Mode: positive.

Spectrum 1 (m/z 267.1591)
57.070 823 C4H9+
67.054 328 C5H7+
69.070 441 C5H9+
71.085 596 C5H11+
73.028 664 C3H5O2+
81.070 669 C6H9+
83.085 387 C6H11+
85.101 295 C6H13+
89.060 899
95.086 999 C7H11+
99.044 465 C5H7O2+
109.101 554 C8H13+
133.086 359
172.977 343
209.117 488 C12H17O3+ loss of C3H6O
231.138 308 C15H19O2+ loss of 2 H2O
249.148 561 C15H21O3+ loss of H2O
267.159 301 precursor
Interpretation: Composition C15H23O4+; not identified further. (p = 0.99). Retention time: 8 s.

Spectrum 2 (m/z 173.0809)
55.055 219 C4H7+
57.070 194 C4H9+
67.054 208 C5H7+
69.070 245 C5H9+
71.049 295 C4H7O+
72.044 216
81.034 245 C5H5O+ loss of C3H8O3
81.070 275 C6H9+ loss of C2H4O4
84.044 208
85.028 484 C4H5O2+ loss of C4H8O2
89.071 211
95.085 366 C7H11+ loss of CH2O4
99.044 414 C5H7O2+ loss of C3H6O2
113.023 999 C5H5O3+ loss of C3H8O
113.059 279 C6H9O2+ loss of C2H4O2
127.075 211 C7H11O2+ loss of CH2O2
149.961 417
167.971 256
Interpretation: Ion C8H13O4+, likely [M+H]+ of C8H12O4; structure open. (p = 0.92). Retention time: 8 s.

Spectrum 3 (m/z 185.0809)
84.960 201
97.065 286 C6H9O+ loss of C3H4O3
102.091 276
107.086 201 C8H11+ loss of CH2O4
109.065 237 C7H9O+ loss of C2H4O3
111.080 203 C7H11O+ loss of C2H2O3
112.039 227
121.065 326 C8H9O+ loss of CH2O2 + H2O
125.060 999 C7H9O2+ loss of C2H4O2
139.075 425 C8H11O2+ loss of CH2O2
140.070 417
141.055 228 C7H9O3+ loss of C2H4O
149.060 204 C9H9O2+ loss of 2 H2O
153.055 996 C8H9O3+ loss of CH4O
154.062 211 C8H10O3+•
167.070 305 C9H11O3+ loss of H2O
167.106 215
185.080 613 precursor
Interpretation: Formula only (level 4): C9H12O4, [M+H]+. Retention time: 26 s.

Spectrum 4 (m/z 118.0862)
56.050 49 C3H6N+ loss of C2H6O2
57.034 27 C3H5O+ loss of C2H7NO
58.065 45 C3H8N+ loss of C2H4O2
59.061 100
59.073 52
61.029 26 C2H5O2+ loss of C3H7N
69.034 28 C4H5O+ loss of CH7NO
71.049 28 C4H7O+ loss of CH5NO
72.044 147 C3H6NO+ loss of C2H6O
72.081 392 C4H10N+ loss of CH2O2
73.028 70 C3H5O2+ loss of C2H7N
74.060 106 C3H8NO+ loss of C2H4O
76.933 26
87.055 25
89.060 36 C4H9O2+ loss of CH3N
91.054 378
94.944 26
118.086 999 precursor
Interpretation: Composition C5H12NO2+; not identified further. (p = 1.00). Retention time: 6 s.

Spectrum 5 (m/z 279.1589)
57.070 130 C4H9+
67.054 12
69.070 14
71.086 99 C5H11+
79.054 40 C6H7+
81.070 38
87.044 26
95.085 36
107.086 14
109.065 14
109.101 26
149.023 999 C8H5O3+
150.027 45
167.034 118 C8H7O4+
211.075 34
225.091 51
237.090 34
261.148 12
Interpretation: Composition C16H23O4+; not identified further. Likely class: Benzene and substituted derivatives. (p = 1.00). Retention time: 6 s.

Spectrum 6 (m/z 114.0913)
56.965 92
69.034 61 C4H5O+ loss of C2H7N
69.045 90
69.070 89 C5H9+ loss of CH3NO
70.065 327 C4H8N+ loss of C2H4O
71.940 43
72.937 82
79.054 49 C6H7+ loss of H2O + NH3
86.071 43
90.948 65
91.001 57
91.023 31
91.999 33
96.081 49 C6H10N+ loss of H2O
97.065 37 C6H9O+ loss of NH3
104.908 46
110.071 33
114.091 999 precursor
Interpretation: Composition C6H12NO+; not identified further. (p = 1.00). Retention time: 14 s.
Chance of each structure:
  Aminocaproic acid, NCCCCCC(=O)O as [M+H-H2O]+ 0.26
  1-amino-2,2-dimethylcyclopropane-1-carbaldehyde, CC1(C)CC1(N)C=O as [M+H]+ 0.06
  none of these 0.68

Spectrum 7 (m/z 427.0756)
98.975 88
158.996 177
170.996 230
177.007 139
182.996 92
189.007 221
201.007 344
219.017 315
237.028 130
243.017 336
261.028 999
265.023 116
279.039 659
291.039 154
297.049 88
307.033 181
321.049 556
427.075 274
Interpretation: Unknown. Retention time: 18 s.

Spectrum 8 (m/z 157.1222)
55.055 546 C4H7+
69.070 999 C5H9+ loss of C4H8O2
81.070 257 C6H9+ loss of C3H8O2
83.049 328 C5H7O+ loss of C4H10O
83.085 700 C6H11+ loss of C3H6O2
93.070 430 C7H9+ loss of C2H8O2
95.085 330 C7H11+ loss of C2H6O2
97.028 253
97.065 626 C6H9O+ loss of C3H8O
97.101 461 C7H13+ loss of C2H4O2
111.044 276
111.080 467 C7H11O+ loss of C2H6O
115.964 271
121.101 303 C9H13+ loss of 2 H2O
125.002 445
139.075 455
139.112 430 C9H15O+ loss of H2O
157.122 392 precursor
Interpretation: Ion C9H17O2+, likely [M+H]+ of C9H16O2; structure open. Likely class: Lactones. (p = 0.93). Retention time: 5 s.
Chance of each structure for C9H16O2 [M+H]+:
  Hept-trans-2-en-1-yl acetate, CCCCC=CCOC(C)=O 0.07
  hex-2-en-1-yl propanoate, CCCC=CCOC(=O)CC 0.06
  Delta-nonalactone, CCCCC1CCCC(=O)O1 0.04
  Allyl hexanoate, C=CCOC(=O)CCCCC 0.03
  none of these 0.80

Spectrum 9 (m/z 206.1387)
58.065 111 C3H8N+
60.045 60
74.024 91 C2H4NO2+
76.076 915 C3H10NO+
88.039 54
102.055 267 C4H8NO2+
114.055 58
120.081 82
125.060 66
142.050 106
146.045 87
153.055 57
160.060 272
170.117 185 C9H16NO2+ loss of 2 H2O
171.065 107
188.093 58
188.128 390 C9H18NO3+ loss of H2O
206.139 999 precursor
Interpretation: Tentative: Dexpanthenol (C9H19NO4, [M+H]+), CC(C)(CO)C(O)C(=O)NCCCO, or a close isomer. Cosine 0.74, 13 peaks. Retention time: 24 s.

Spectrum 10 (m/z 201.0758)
57.070 200 C4H9+
67.054 122 C5H7+
81.070 227 C6H9+
83.086 112 C6H11+
85.028 181 C4H5O2+
95.049 143 C6H7O+
95.085 208 C7H11+
99.044 125 C5H7O2+
113.023 262 C5H5O3+ loss of C4H8O2
113.060 171 C6H9O2+ loss of C3H4O3
114.055 191
141.018 854 C6H5O4+ loss of C3H8O
141.055 370 C7H9O3+ loss of C2H4O2
155.975 197
169.049 999 C8H9O4+ loss of CH4O
177.956 273
183.065 182 C9H11O4+ loss of H2O
187.024 216
Interpretation: Composition C9H13O5+; not identified further. (p = 0.96). Retention time: 10 s.

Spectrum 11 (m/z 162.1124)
55.018 260 C3H3O+
70.065 99 C4H8N+ loss of C3H8O3
72.044 240 C3H6NO+ loss of C4H10O2
73.065 165 C4H9O+ loss of C3H7NO2
74.060 113 C3H8NO+ loss of C4H8O2
84.044 139 C4H6NO+ loss of C3H10O2
90.055 999 C3H8NO2+ loss of C4H8O
98.060 107 C5H8NO+ loss of C2H8O2
105.033 222
116.071 124 C5H10NO2+ loss of C2H6O
120.065 159 C4H10NO3+ loss of C3H6
126.055 235
127.039 134
130.050 188
132.081 125
144.065 221
144.102 542 C7H14NO2+ loss of H2O
162.112 572 precursor
Interpretation: Composition C7H16NO3+; not identified further. (p = 1.00). Retention time: 22 s.

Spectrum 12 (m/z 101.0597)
55.018 86 C3H3O+ loss of C2H6O
55.055 999 C4H7+ loss of CH2O2
56.050 219
57.034 31
57.070 30
58.053 38
59.049 312 C3H7O+ loss of C2H2O
59.061 338
60.045 70
60.081 120
72.044 117
72.068 38
73.028 35
74.060 76
83.024 38
83.049 565 C5H7O+ loss of H2O
83.086 48
101.060 433 precursor
Interpretation: Ion C5H9O2+, likely [M+H]+ of C5H8O2; structure open. (p = 0.93). Retention time: 4 s.
Chance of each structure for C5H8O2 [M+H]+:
  5-valerolactone, O=C1CCCCO1 0.24
  pent-2-enoic acid, CCC=CC(=O)O 0.11
  4-ethyloxetan-2-one, CCC1CC(=O)O1 0.03
  Cyclobutanecarboxylic acid, O=C(O)C1CCC1 0.03
  none of these 0.59

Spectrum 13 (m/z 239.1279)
57.070 906 C4H9+
67.054 306 C5H7+
69.070 298 C5H9+
71.086 560 C5H11+
81.070 535 C6H9+
83.085 318 C6H11+
85.101 238 C6H13+
89.060 820 C4H9O2+
95.049 341 C6H7O+
95.085 999 C7H11+
109.101 639 C8H13+
126.972 354
133.086 370 C6H13O3+
144.983 284
153.091 337 C9H13O2+ loss of C4H6O2
179.107 295 C11H15O2+ loss of C2H4O2
193.122 265 C12H17O2+ loss of CH2O2
221.117 349 C13H17O3+ loss of H2O
Interpretation: Ion C13H19O4+, likely [M+H]+ of C13H18O4; structure open. (p = 0.92). Retention time: 7 s.

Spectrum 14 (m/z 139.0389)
55.018 57 C3H3O+ loss of C4H4O2
55.055 64 C4H7+ loss of C3O3
65.039 229 C5H5+ loss of C2H2O3
68.997 77 C3HO2+ loss of C4H6O
69.070 58
83.049 218 C5H7O+ loss of C2O2
93.070 112
95.049 58 C6H7O+ loss of CO2
95.085 56
97.065 124
111.044 999 C6H7O2+ loss of CO
111.080 61
111.968 99
116.972 157
121.028 93 C7H5O2+ loss of H2O
121.040 70
129.979 63
139.039 490 precursor
Interpretation: Ion C7H7O3+, likely [M+H]+ of C7H6O3; structure open. (p = 0.94). Retention time: 4 s.
Chance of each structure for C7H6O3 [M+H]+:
  COC1=CC(=O)C=CC1=O 0.13
  4-methoxycyclohexa-3,5-diene-1,2-dione, COC1=CC(=O)C(=O)C=C1 0.09
  3-methoxy-[1,2]benzoquinone, COC1=CC=CC(=O)C1=O 0.07
  2-hydroxy-5-methylcyclohexa-2,5-diene-1,4-dione, CC1=CC(=O)C(O)=CC1=O 0.05
  4-(hydroxymethyl)cyclohexa-3,5-diene-1,2-dione, O=C1C=CC(CO)=CC1=O 0.04
  none of these 0.62

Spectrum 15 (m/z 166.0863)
84.960 109
100.023 26
102.970 32
103.054 20
105.033 37
107.049 23
107.085 18
109.028 35
119.049 20
120.081 999 C8H10N+ loss of CH2O2
120.981 19
121.065 21
121.084 59
123.044 64 C7H7O2+ loss of C2H5N
131.049 37
148.075 47 C9H10NO+ loss of H2O
149.060 35
166.086 407 precursor
Interpretation: Composition C9H12NO2+; not identified further. (p = 1.00). Retention time: 23 s.

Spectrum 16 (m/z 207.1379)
71.049 352 C4H7O+
81.070 171 C6H9+
95.085 434 C7H11+
107.085 191 C8H11+
109.065 223 C7H9O+ loss of C6H10O
109.101 165 C8H13+ loss of C5H6O2
119.086 178 C9H11+ loss of C4H8O2
123.080 408 C8H11O+ loss of C5H8O
123.117 167 C9H15+ loss of C4H4O2
137.096 677 C9H13O+ loss of C4H6O
147.117 248 C11H15+ loss of C2H4O2
149.096 611 C10H13O+ loss of C3H6O
161.060 231
161.095 160 C11H13O+ loss of C2H6O
161.132 188 C12H17+ loss of CH2O2
165.127 193 C11H17O+ loss of C2H2O
189.127 301 C13H17O+ loss of H2O
207.138 999 precursor
Interpretation: Composition C13H19O2+; not identified further. (p = 0.99). Retention time: 6 s.
Chance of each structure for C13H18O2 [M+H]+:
  4-Oxo-b-ionone, CC(=O)C=CC1=C(C)C(=O)CCC1(C)C 0.11
  3,5,5-trimethyl-4-(3-oxobutylidene)cyclohex-2-en-1-one, CC(=O)CC=C1C(C)=CC(=O)CC1(C)C 0.03
  none of these 0.86

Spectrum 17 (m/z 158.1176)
70.065 267 C4H8N+ loss of C4H8O2
71.049 361 C4H7O+ loss of C4H9NO
76.039 772 C2H6NO2+ loss of C6H10
81.070 159 C6H9+ loss of C2H7NO2
83.085 461 C6H11+ loss of C2H5NO2
95.049 234 C6H7O+ loss of C2H9NO
95.085 244 C7H11+ loss of CH5NO2
97.065 999 C6H9O+ loss of C2H7NO
98.060 204 C5H8NO+ loss of C3H8O
99.044 231 C5H7O2+ loss of C3H9N
111.080 174 C7H11O+ loss of CH5NO
112.076 303 C6H10NO+ loss of C2H6O
113.060 619 C6H9O2+ loss of C2H7N
123.044 217
140.070 331
141.055 219
141.091 548 C8H13O2+ loss of NH3
158.117 658 precursor
Interpretation: Composition C8H16NO2+; not identified further. (p = 1.00). Retention time: 25 s.

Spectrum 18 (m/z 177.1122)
71.049 37
81.070 62 C6H9+ loss of C2H8O4
87.044 323 C4H7O2+ loss of C4H10O2
88.047 30
89.060 79 C4H9O2+ loss of C4H8O2
95.085 74 C7H11+ loss of CH6O4
97.065 952 C6H9O+ loss of C2H8O3
98.068 45
99.044 39
113.060 106 C6H9O2+ loss of C2H8O2
121.065 34
123.044 42
123.080 103 C8H11O+ loss of 3 H2O
141.055 49
141.091 999 C8H13O2+ loss of 2 H2O
142.094 64
149.060 58
159.065 93
Interpretation: Ion C8H17O4+, likely [M+H]+ of C8H16O4; structure open. (p = 0.93). Retention time: 27 s.
Chance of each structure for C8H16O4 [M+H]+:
  CC(O)C1(O)CCC(O)OC1C (in silico) 0.08
  2,3-Dihydropyrenophorolic acid, CC(O)CCC(O)CCC(=O)O 0.04
  none of these 0.88

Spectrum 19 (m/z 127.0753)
55.055 174 C4H7+ loss of C3H4O2
57.034 255 C3H5O+ loss of C4H6O
67.054 315 C5H7+ loss of C2H4O2
67.935 198
69.034 276 C4H5O+ loss of C3H6O
71.049 307 C4H7O+ loss of C3H4O
81.033 465 C5H5O+ loss of C2H6O
81.070 999 C6H9+ loss of CH2O2
82.065 195
83.049 384 C5H7O+ loss of C2H4O
84.056 177
85.028 163 C4H5O2+ loss of C3H6
85.065 465 C5H9O+ loss of C2H2O
99.044 607 C5H7O2+ loss of C2H4
109.028 700
109.065 438 C7H9O+ loss of H2O
109.101 512
127.075 748 precursor
Interpretation: Composition C7H11O2+; not identified further. (p = 0.99). Retention time: 8 s.

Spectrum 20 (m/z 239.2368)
57.070 818 C4H9+
67.054 271 C5H7+
69.070 347 C5H9+
71.086 671 C5H11+
81.070 585 C6H9+
83.085 413 C6H11+
85.101 361 C6H13+
89.060 963
95.049 355
95.086 999 C7H11+
99.044 325
109.101 749 C8H13+
126.972 323
133.086 414
144.983 274
153.091 367
179.107 285
221.116 406
Interpretation: Composition C16H31O+; not identified further. (p = 0.93). Retention time: 9 s.

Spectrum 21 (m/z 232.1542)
72.081 89 C4H10N+
85.028 85 C4H5O2+
86.060 85 C4H8NO+
86.096 67 C5H12N+
87.044 61 C4H7O2+
97.065 59 C6H9O+
99.044 111 C5H7O2+
100.112 450 C6H14N+
114.091 60 C6H12NO+
115.039 58 C5H7O3+
118.123 79 C6H16NO+
142.086 108 C7H12NO2+ loss of C4H10O2
159.065 372 C7H11O4+ loss of C4H11N
186.112 64 C9H16NO3+ loss of C2H6O
214.107 120
214.144 159 C11H20NO3+ loss of H2O
215.088 69
232.154 999 precursor
Interpretation: Composition C11H22NO4+; not identified further. (p = 0.99). Retention time: 28 s.

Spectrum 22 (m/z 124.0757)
67.054 9 C5H7+ loss of C2H3NO
69.034 8 C4H5O+ loss of C3H5N
79.054 19 C6H7+ loss of CH3NO
80.049 21 C5H6N+ loss of C2H4O
81.070 12 C6H9+ loss of HNCO
83.049 8 C5H7O+ loss of C2H3N
95.049 27 C6H7O+ loss of CH3N
95.086 7
96.044 60 C5H6NO+ loss of C2H4
96.081 10 C6H10N+ loss of CO
97.028 18
97.065 27 C6H9O+ loss of HCN
107.085 6
112.039 5
124.076 999 precursor
Interpretation: Composition C7H10NO+; not identified further. (p = 0.97). Retention time: 24 s.

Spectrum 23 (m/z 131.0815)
57.034 63 C3H5O+ loss of C2H6N2O
57.070 53 C4H9+ loss of CH2N2O2
69.070 75
70.065 63 C4H8N+ loss of CH3NO2
85.028 124 C4H5O2+ loss of CH6N2
85.076 797 C4H9N2+ loss of CH2O2
86.060 200 C4H8NO+ loss of CH3NO
86.096 85
88.004 92
89.060 79 C4H9O2+ loss of CH2N2
90.055 435 C3H8NO2+ loss of C2H3N
91.029 59
95.086 61
97.009 71
103.054 260
113.071 78 C5H9N2O+ loss of H2O
114.055 262 C5H8NO2+ loss of NH3
131.081 999 precursor
Interpretation: Composition C5H11N2O2+; not identified further. (p = 1.00). Retention time: 5 s.

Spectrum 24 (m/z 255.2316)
55.054 342 C4H7+
57.070 844 C4H9+
69.070 999 C5H9+
71.086 792 C5H11+
81.070 529 C6H9+
83.085 975 C6H11+
85.101 432 C6H13+
93.070 272 C7H9+
95.085 633 C7H11+
97.101 987 C7H13+
107.086 341 C8H11+
109.101 417 C8H13+
113.964 286
121.101 331 C9H13+
135.117 368 C10H15+
149.132 258
219.210 392 C16H27+ loss of 2 H2O
237.221 313 C16H29O+ loss of H2O
Interpretation: Composition C16H31O2+; not identified further. (p = 1.00). Retention time: 7 s.

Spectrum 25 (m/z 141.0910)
55.018 66 C3H3O+ loss of C5H10O
67.054 53 C5H7+ loss of C3H6O2
71.049 79 C4H7O+ loss of C4H6O
81.070 69 C6H9+ loss of C2H4O2
95.049 145 C6H7O+ loss of C2H6O
95.085 132 C7H11+ loss of CH2O2
96.081 53
97.065 999 C6H9O+ loss of C2H4O
98.060 66
98.068 50
99.044 43 C5H7O2+ loss of C3H6
109.028 47
113.060 73 C6H9O2+ loss of C2H4
113.964 59
114.091 61
123.080 51 C8H11O+ loss of H2O
124.076 103
141.091 118 precursor
Interpretation: Composition C8H13O2+; not identified further. (p = 0.99). Retention time: 25 s.

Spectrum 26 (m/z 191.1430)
81.070 200 C6H9+
93.070 184 C7H9+ loss of C6H10O
95.085 251 C7H11+ loss of C6H8O
107.049 213 C7H7O+ loss of C6H12
107.085 369 C8H11+ loss of C5H8O
109.101 217 C8H13+ loss of C5H6O
121.101 393 C9H13+ loss of C4H6O
131.086 252 C10H11+ loss of C3H8O
133.101 999 C10H13+ loss of C3H6O
135.080 448 C9H11O+ loss of C4H8
135.116 298 C10H15+ loss of C3H4O
145.101 237 C11H13+ loss of C2H6O
149.096 212 C10H13O+ loss of C3H6
149.132 264 C11H17+ loss of C2H2O
163.112 196 C11H15O+ loss of C2H4
173.096 266
173.132 268 C13H17+ loss of H2O
191.143 978 precursor
Interpretation: Composition C13H19O+; not identified further. (p = 1.00). Retention time: 9 s.

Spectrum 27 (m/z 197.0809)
57.070 407 C4H9+
67.054 322 C5H7+
71.049 357 C4H7O+
73.028 373 C3H5O2+
81.070 651 C6H9+
95.049 390 C6H7O+
95.086 819 C7H11+
99.044 355 C5H7O2+ loss of C5H6O2
109.065 699 C7H9O+ loss of C3H4O3
109.101 618 C8H13+ loss of C2O4
125.060 509 C7H9O2+ loss of C3H4O2
137.060 999 C8H9O2+ loss of C2H4O2
151.039 989 C8H7O3+ loss of C2H6O
151.075 415 C9H11O2+ loss of CH2O2
165.055 327 C9H9O3+ loss of CH4O
179.070 676 C10H11O3+ loss of H2O
179.107 525
197.081 699 precursor
Interpretation: Ion C10H13O4+, likely [M+H]+ of C10H12O4; structure open. (p = 0.77). Retention time: 10 s.

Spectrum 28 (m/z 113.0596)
57.034 34 C3H5O+ loss of C3H4O
67.054 113 C5H7+ loss of CH2O2
68.050 22
69.034 572 C4H5O+ loss of C2H4O
69.070 47 C5H9+ loss of CO2
70.053 34
71.049 60 C4H7O+ loss of C2H2O
72.937 113
79.054 43
85.028 25 C4H5O2+ loss of C2H4
85.065 29 C5H9O+ loss of CO
86.060 48
90.948 69
95.049 73 C6H7O+ loss of H2O
95.085 59
96.081 56
108.958 23
113.060 999 precursor
Interpretation: Composition C6H9O2+; not identified further. (p = 1.00). Retention time: 3 s.
Chance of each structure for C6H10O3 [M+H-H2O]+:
  (Hydroxyethyl)methacrylate, C=C(C)C(=O)OCCO 0.14
  none of these 0.86

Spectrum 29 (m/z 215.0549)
57.070 234
67.054 148 C5H7+
69.070 196 C5H9+
71.049 248 C4H7O+
73.028 344 C3H5O2+
81.070 248 C6H9+
83.085 153 C6H11+
95.085 541
99.044 383 C5H7O2+
109.101 145
127.039 999 C6H7O3+ loss of C3H4O3
127.112 233
131.070 213 C6H11O3+ loss of C3O3
144.065 197
155.034 349 C7H7O4+ loss of C2H4O2
159.065 972 C7H11O4+ loss of C2O2
172.037 285 C7H8O5+•
215.054 360 precursor
Interpretation: Composition C9H11O6+; not identified further. (p = 0.94). Retention time: 8 s.

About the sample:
Source given for the study: built environment
Acquired on: Q Exactive
Study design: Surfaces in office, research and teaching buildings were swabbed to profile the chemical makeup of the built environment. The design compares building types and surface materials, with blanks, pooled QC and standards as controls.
Method: C18 positive ESI Q Exactive Plus
Extract: 50% ethanol
Surface location: Female Statue
Setting: teaching building
Material: wood surface swab
Dataset: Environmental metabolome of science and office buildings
